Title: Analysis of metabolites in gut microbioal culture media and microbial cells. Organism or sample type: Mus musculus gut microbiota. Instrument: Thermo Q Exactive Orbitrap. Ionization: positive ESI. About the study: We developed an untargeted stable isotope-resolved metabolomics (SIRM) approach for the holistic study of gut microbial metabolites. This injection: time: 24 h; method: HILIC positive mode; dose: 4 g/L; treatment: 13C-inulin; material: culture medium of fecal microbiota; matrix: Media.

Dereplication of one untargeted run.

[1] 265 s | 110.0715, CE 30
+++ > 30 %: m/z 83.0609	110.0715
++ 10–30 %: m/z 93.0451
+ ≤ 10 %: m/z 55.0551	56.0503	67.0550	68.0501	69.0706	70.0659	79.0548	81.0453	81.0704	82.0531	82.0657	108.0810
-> The ion is C5H8N3+. Possibly formed in the source.
Peak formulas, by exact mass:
  55.0551 C4H7+ (CHN3 lost)
  56.0503 C3H6N+ (C2H2N2 lost)
  68.0501 C4H6N+ (CH2N2 lost)
  70.0659 C4H8N+ (CN2 lost)
  81.0453 C4H5N2+ (CH3N lost)
  83.0609 C4H7N2+ (HCN lost)
  93.0451 C5H5N2+ (NH3 lost)
  110.0715 C5H8N3+ precursor

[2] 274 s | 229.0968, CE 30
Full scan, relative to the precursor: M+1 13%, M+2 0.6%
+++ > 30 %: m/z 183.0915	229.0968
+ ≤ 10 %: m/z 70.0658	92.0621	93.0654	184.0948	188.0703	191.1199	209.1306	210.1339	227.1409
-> Best ion formula, uncertain: C13H13N2O2+.
Structure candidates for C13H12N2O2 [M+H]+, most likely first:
  CC1=NC(C(=O)O)Cc2c1[nH]c1ccccc21, p=0.31
  other, p=0.69
Peak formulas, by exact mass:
  92.0621 C7H8+•
  183.0915 C12H11N2+ (CH2O2 lost)
  188.0703 C11H10NO2+ (C2H3N lost)
  229.0968 C13H13N2O2+ precursor

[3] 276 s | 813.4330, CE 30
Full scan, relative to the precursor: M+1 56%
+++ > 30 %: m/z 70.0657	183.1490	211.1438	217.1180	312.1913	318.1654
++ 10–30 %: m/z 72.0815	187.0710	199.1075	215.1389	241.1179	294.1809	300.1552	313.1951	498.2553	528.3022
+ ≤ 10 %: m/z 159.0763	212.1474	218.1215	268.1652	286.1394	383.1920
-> Ion C36H61N8O13+, likely [M+H]+ of C36H60N8O13; structure open.
Peak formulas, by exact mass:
  70.0657 C4H8N+
  72.0815 C4H10N+
  159.0763 C6H11N2O3+
  183.1490 C10H19N2O+
  187.0710 C7H11N2O4+
  199.1075 C9H15N2O3+
  211.1438 C11H19N2O2+
  215.1389 C10H19N2O3+
  217.1180 C9H17N2O4+
  241.1179 C11H17N2O4+
  268.1652 C13H22N3O3+
  286.1394 C12H20N3O5+
  294.1809 C15H24N3O3+
  300.1552 C13H22N3O5+
  312.1913 C15H26N3O4+

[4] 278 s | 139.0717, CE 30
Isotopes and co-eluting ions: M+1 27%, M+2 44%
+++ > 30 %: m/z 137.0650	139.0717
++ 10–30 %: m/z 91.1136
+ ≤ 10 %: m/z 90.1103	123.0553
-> Not annotated.

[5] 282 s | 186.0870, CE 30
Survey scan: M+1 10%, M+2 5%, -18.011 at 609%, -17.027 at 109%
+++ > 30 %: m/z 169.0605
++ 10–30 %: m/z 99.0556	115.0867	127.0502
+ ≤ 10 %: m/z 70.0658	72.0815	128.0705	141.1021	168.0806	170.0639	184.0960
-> The ion is C7H12N3O3+.
Structure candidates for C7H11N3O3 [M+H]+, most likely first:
  2-(5-methyl-3,6-dioxopiperazin-2-yl)acetamide, CC1NC(=O)C(CC(N)=O)NC1=O, p=0.13
  other, p=0.87
Peak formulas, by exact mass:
  70.0658 C4H8N+
  72.0815 C4H10N+
  99.0556 C4H7N2O+ (C3H5NO2 lost)
  115.0867 C5H11N2O+ (C2HNO2 lost)
  127.0502 C5H7N2O2+ (C2H5NO lost)
  169.0605 C7H9N2O3+ (NH3 lost)

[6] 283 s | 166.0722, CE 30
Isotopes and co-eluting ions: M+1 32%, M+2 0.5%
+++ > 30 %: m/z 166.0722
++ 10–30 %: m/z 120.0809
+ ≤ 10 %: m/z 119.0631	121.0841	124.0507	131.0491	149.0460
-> Unknown.

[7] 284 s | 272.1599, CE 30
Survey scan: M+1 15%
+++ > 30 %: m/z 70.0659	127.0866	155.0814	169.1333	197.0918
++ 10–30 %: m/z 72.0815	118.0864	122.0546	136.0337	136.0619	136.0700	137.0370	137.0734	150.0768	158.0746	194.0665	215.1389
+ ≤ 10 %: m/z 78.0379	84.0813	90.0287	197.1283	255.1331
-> Ion C12H22N3O4+, likely [M+H]+ of C12H21N3O4; structure open.
Peak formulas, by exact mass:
  70.0659 C4H8N+
  72.0815 C4H10N+
  84.0813 C5H10N+
  118.0864 C5H12NO2+
  127.0866 C6H11N2O+
  150.0768 C5H12NO4+
  155.0814 C7H11N2O2+
  169.1333 C9H17N2O+
  197.0918 C9H13N2O3+ (C3H9NO lost)
  197.1283 C10H17N2O2+ (C2H5NO2 lost)
  215.1389 C10H19N2O3+ (C2H3NO lost)
  255.1331 C12H19N2O4+ (NH3 lost)

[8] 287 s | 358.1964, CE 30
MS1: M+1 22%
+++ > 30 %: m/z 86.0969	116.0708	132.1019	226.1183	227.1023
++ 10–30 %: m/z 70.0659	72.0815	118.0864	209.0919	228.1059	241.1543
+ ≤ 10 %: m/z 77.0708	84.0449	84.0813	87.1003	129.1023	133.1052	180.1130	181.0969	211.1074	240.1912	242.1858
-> Ion C16H28N3O6+, likely [M+H]+ of C16H27N3O6; structure open. Class: Carboxylic acids and derivatives.
Peak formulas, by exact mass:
  70.0659 C4H8N+
  72.0815 C4H10N+
  77.0708 C2H9N2O+
  84.0449 C4H6NO+
  84.0813 C5H10N+
  86.0969 C5H12N+
  116.0708 C5H10NO2+
  118.0864 C5H12NO2+
  129.1023 C6H13N2O+
  132.1019 C6H14NO2+
  180.1130 C9H14N3O+
  181.0969 C9H13N2O2+
  209.0919 C10H13N2O3+
  226.1183 C10H16N3O3+
  227.1023 C10H15N2O4+
  241.1543 C12H21N2O3+
  242.1858 C12H24N3O2+

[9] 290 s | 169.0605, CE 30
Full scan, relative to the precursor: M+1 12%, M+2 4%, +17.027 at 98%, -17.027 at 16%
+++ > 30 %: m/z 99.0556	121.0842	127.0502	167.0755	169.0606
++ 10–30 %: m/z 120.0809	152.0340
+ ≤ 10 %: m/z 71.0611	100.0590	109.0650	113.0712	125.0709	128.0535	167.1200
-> The ion is C7H9N2O3+.
Peak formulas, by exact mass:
  71.0611 C3H7N2+ (C4H2O3 lost)
  99.0556 C4H7N2O+ (C3H2O2 lost)
  125.0709 C6H9N2O+ (CO2 lost)
  127.0502 C5H7N2O2+ (C2H2O lost)
  152.0340 C7H6NO3+ (NH3 lost)
  169.0606 C7H9N2O3+ precursor

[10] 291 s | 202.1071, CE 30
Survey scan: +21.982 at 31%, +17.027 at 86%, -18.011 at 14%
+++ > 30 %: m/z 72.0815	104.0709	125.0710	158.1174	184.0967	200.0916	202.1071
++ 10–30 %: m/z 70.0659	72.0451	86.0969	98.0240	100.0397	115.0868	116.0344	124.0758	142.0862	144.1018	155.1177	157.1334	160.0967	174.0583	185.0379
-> The ion is C9H16NO4+.
Peak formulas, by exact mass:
  70.0659 C4H8N+
  72.0451 C3H6NO+
  72.0815 C4H10N+
  86.0969 C5H12N+
  98.0240 C4H4NO2+
  100.0397 C4H6NO2+
  104.0709 C4H10NO2+ (C5H6O2 lost)
  116.0344 C4H6NO3+ (C5H10O lost)
  124.0758 C7H10NO+ (C2H6O3 lost)
  142.0862 C7H12NO2+ (C2H4O2 lost)
  144.1018 C7H14NO2+ (C2H2O2 lost)
  158.1174 C8H16NO2+ (CO2 lost)
  160.0967 C7H14NO3+ (C2H2O lost)
  184.0967 C9H14NO3+ (H2O lost)
  202.1071 C9H16NO4+ precursor

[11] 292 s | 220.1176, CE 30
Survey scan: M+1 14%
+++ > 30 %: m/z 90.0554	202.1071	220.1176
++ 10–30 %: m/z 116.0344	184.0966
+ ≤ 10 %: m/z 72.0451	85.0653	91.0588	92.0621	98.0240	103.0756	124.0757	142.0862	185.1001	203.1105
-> [M+H]+ of pantothenic acid (C9H17NO5); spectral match. O=C(NCCC(=O)O)C(O)C(C)(C)CO.
Peak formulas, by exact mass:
  72.0451 C3H6NO+
  85.0653 C5H9O+
  90.0554 C3H8NO2+
  98.0240 C4H4NO2+
  103.0756 C5H11O2+ (*C(O)C(C)(C)CO)
  116.0344 C4H6NO3+ (*C(=O)NCCC(=O)O)
  124.0757 C7H10NO+ (C2H8O4 lost)
  142.0862 C7H12NO2+ (C2H6O3 lost)
  184.0966 C9H14NO3+ (2 H2O lost)
  202.1071 C9H16NO4+ (H2O lost)
  220.1176 C9H18NO5+ precursor

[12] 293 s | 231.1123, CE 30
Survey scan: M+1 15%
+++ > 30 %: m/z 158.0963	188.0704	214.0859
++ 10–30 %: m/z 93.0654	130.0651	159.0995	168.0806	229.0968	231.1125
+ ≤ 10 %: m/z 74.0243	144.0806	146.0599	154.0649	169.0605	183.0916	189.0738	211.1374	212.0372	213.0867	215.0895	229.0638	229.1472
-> Tentative: Tetrahydroharman-3-carboxylic acid (C13H14N2O2, [M+H]+), CC1NC(C(=O)O)Cc2c1[nH]c1ccccc21, or a close isomer.
Peak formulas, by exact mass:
  74.0243 C2H4NO2+
  130.0651 C9H8N+
  144.0806 C10H10N+ (C3H5NO2 lost)
  146.0599 C9H8NO+ (C4H7NO lost)
  154.0649 C11H8N+ (C2H7NO2 lost)
  158.0963 C11H12N+ (C2H3NO2 lost)
  168.0806 C12H10N+ (CH5NO2 lost)
  188.0704 C11H10NO2+ (C2H5N lost)
  214.0859 C13H12NO2+ (NH3 lost)
  231.1125 C13H15N2O2+ precursor

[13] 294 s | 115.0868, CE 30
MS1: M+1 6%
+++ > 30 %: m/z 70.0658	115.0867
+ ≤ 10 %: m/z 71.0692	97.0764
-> The ion is C5H11N2O+. Class: Carboxylic acids and derivatives.
Structure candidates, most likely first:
  3-aminopiperidin-2-one, NC1CCCNC1=O as [M+H]+, p=0.15
  Ornithine, NCCCC(N)C(=O)O as [M+H-H2O]+, p=0.15
  prolinamide, NC(=O)C1CCCN1 as [M+H]+, p=0.04
  other, p=0.66
Peak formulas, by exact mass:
  70.0658 C4H8N+ (CH3NO lost)
  97.0764 C5H9N2+ (H2O lost)
  115.0867 C5H11N2O+ precursor

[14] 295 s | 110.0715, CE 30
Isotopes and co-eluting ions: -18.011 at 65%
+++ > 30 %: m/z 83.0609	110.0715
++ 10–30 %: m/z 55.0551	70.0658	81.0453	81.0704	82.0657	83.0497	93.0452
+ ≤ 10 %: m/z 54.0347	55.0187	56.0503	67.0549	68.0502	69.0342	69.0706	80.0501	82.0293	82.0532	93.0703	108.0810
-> The ion is C5H8N3+. Possibly formed in the source.
Peak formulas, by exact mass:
  54.0347 C3H4N+ (C2H4N2 lost)
  55.0551 C4H7+ (CHN3 lost)
  56.0503 C3H6N+ (C2H2N2 lost)
  68.0502 C4H6N+ (CH2N2 lost)
  70.0658 C4H8N+ (CN2 lost)
  81.0453 C4H5N2+ (CH3N lost)
  83.0609 C4H7N2+ (HCN lost)
  93.0452 C5H5N2+ (NH3 lost)
  110.0715 C5H8N3+ precursor

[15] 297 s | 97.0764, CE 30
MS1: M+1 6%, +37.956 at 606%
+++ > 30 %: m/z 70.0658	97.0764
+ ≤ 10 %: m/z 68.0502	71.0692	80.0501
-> The ion is C5H9N2+.
Structure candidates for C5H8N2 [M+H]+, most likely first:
  5-ethyl-1H-imidazole, CCc1cnc[nH]1, p=0.07
  4,5-dimethyl-1H-imidazole, Cc1nc[nH]c1C, p=0.04
  other, p=0.89
Peak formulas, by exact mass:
  68.0502 C4H6N+ (CH3N lost)
  70.0658 C4H8N+ (HCN lost)
  97.0764 C5H9N2+ precursor

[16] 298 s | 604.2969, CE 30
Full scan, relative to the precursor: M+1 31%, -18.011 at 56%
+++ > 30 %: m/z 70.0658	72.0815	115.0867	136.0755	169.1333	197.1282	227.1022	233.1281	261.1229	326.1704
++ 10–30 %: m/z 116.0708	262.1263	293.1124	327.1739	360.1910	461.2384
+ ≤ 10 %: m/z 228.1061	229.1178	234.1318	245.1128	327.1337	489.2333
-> Ion C29H42N5O9+, likely [M+H]+ of C29H41N5O9; structure open.
Structure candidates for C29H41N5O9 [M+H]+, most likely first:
  beta-casochemotide-1, CC(C)C(NC(=O)C1CCCN1C(=O)C(N)Cc1ccc(O)cc1)C(=O)NC(CCC(=O)O)C(=O)N1CCCC1C(=O)O, p=0.55
  other, p=0.45
Peak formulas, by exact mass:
  70.0658 C4H8N+
  72.0815 C4H10N+
  115.0867 C5H11N2O+
  116.0708 C5H10NO2+
  136.0755 C8H10NO+
  169.1333 C9H17N2O+
  197.1282 C10H17N2O2+
  227.1022 C10H15N2O4+
  229.1178 C10H17N2O4+
  233.1281 C13H17N2O2+
  245.1128 C10H17N2O5+
  261.1229 C14H17N2O3+
  326.1704 C15H24N3O5+
  327.1337 C18H19N2O4+
  360.1910 C19H26N3O4+
  461.2384 C23H33N4O6+
  489.2333 C24H33N4O7+

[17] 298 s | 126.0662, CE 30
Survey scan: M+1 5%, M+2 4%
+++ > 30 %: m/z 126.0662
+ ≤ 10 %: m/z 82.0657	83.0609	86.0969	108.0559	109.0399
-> The ion is C5H8N3O+.
Peak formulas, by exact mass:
  83.0609 C4H7N2+ (HNCO lost)
  108.0559 C5H6N3+ (H2O lost)
  109.0399 C5H5N2O+ (NH3 lost)
  126.0662 C5H8N3O+ precursor

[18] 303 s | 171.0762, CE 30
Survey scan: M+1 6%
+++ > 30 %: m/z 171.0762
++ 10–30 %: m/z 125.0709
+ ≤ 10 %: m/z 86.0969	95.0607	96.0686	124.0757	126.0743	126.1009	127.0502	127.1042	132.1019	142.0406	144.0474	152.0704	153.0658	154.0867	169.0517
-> Ion C7H11N2O3+, likely [M+H]+ of C7H10N2O3; structure open.
Structure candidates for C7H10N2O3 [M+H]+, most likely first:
  1-methyl-5-imidazolelactic acid, Cn1cncc1CC(O)C(=O)O, p=0.41
  other, p=0.59
Peak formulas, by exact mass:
  125.0709 C6H9N2O+ (CH2O2 lost)
  127.0502 C5H7N2O2+ (C2H4O lost)
  153.0658 C7H9N2O2+ (H2O lost)
  171.0762 C7H11N2O3+ precursor

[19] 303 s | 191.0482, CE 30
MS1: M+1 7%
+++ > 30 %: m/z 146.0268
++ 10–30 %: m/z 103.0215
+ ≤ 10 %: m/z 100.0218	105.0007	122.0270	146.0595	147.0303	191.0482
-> Ion C6H11N2O3S+, likely [M+H]+ of C6H10N2O3S; structure open.
Peak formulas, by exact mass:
  100.0218 C4H6NS+ (C2H5NO3 lost)
  103.0215 C4H7OS+ (C2H4N2O2 lost)
  146.0268 C5H8NO2S+ (CH3NO lost)
  191.0482 C6H11N2O3S+ precursor

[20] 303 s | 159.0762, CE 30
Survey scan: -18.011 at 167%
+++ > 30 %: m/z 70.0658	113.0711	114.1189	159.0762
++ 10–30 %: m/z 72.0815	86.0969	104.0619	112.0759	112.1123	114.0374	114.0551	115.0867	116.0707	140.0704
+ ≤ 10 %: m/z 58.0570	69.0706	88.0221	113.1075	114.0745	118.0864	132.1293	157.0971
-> The ion is C6H11N2O3+. Class: Carboxylic acids and derivatives.
Peak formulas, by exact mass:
  69.0706 C5H9+ (CH2N2O3 lost)
  70.0658 C4H8N+ (C2H3NO3 lost)
  72.0815 C4H10N+ (C2HNO3 lost)
  113.0711 C5H9N2O+ (CH2O2 lost)
  114.0551 C5H8NO2+ (CH3NO lost)
  115.0867 C5H11N2O+ (CO2 lost)
  116.0707 C5H10NO2+ (HNCO lost)
  159.0762 C6H11N2O3+ precursor

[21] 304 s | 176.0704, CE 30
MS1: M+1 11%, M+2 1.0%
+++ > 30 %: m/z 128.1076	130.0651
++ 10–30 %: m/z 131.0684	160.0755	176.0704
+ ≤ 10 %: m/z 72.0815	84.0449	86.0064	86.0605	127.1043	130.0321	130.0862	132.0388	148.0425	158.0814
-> Ion C10H10NO2+, likely [M+H]+ of C10H9NO2; structure open.
Structure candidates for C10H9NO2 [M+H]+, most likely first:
  Indole-3-acetic acid, O=C(O)Cc1c[nH]c2ccccc12, p=0.19
  other, p=0.81
Peak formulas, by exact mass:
  130.0651 C9H8N+ (CH2O2 lost)
  176.0704 C10H10NO2+ precursor

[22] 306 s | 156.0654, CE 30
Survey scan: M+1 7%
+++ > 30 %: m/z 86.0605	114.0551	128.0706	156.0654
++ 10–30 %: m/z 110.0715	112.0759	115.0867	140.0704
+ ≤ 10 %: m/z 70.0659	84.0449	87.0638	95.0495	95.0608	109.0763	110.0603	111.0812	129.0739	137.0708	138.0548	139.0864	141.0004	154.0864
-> The ion is C7H10NO3+.
Peak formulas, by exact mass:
  70.0659 C4H8N+ (C3H2O3 lost)
  84.0449 C4H6NO+ (C3H4O2 lost)
  86.0605 C4H8NO+ (C3H2O2 lost)
  95.0495 C6H7O+ (CH3NO2 lost)
  110.0603 C6H8NO+ (CH2O2 lost)
  112.0759 C6H10NO+ (CO2 lost)
  114.0551 C5H8NO2+ (C2H2O lost)
  128.0706 C6H10NO2+ (CO lost)
  138.0548 C7H8NO2+ (H2O lost)
  156.0654 C7H10NO3+ precursor

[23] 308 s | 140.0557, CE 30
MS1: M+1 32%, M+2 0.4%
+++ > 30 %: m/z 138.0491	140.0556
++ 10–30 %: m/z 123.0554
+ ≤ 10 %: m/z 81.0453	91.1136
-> No confident match or formula.

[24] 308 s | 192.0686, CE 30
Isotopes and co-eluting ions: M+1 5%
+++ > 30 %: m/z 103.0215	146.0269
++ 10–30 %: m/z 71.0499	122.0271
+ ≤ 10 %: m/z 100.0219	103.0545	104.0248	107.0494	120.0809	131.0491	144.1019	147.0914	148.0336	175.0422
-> Ion C7H14NO3S+, likely [M+H]+ of C7H13NO3S; structure open.
Structure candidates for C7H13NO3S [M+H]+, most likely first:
  CC(=O)CCSCC(N)C(=O)O (in silico), p=0.18
  2-(4-hydroxybut-2-enylamino)-3-sulfanylpropanoic acid, O=C(O)C(CS)NCC=CCO, p=0.06
  2-amino-3-(4-oxobutan-2-ylsulfanyl)propanoic acid, CC(CC=O)SCC(N)C(=O)O, p=0.04
  other, p=0.72
Peak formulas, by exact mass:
  71.0499 C4H7O+
  100.0219 C4H6NS+ (C3H8O3 lost)
  103.0215 C4H7OS+ (C3H7NO2 lost)
  107.0494 C7H7O+ (H7NO2S lost)
  122.0271 C3H8NO2S+ (C4H6O lost)
  146.0269 C5H8NO2S+ (C2H6O lost)
  175.0422 C7H11O3S+ (NH3 lost)

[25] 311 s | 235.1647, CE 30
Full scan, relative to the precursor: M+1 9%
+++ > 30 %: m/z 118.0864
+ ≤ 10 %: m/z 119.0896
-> The ion is C10H23N2O4+.
Peak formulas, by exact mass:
  118.0864 C5H12NO2+
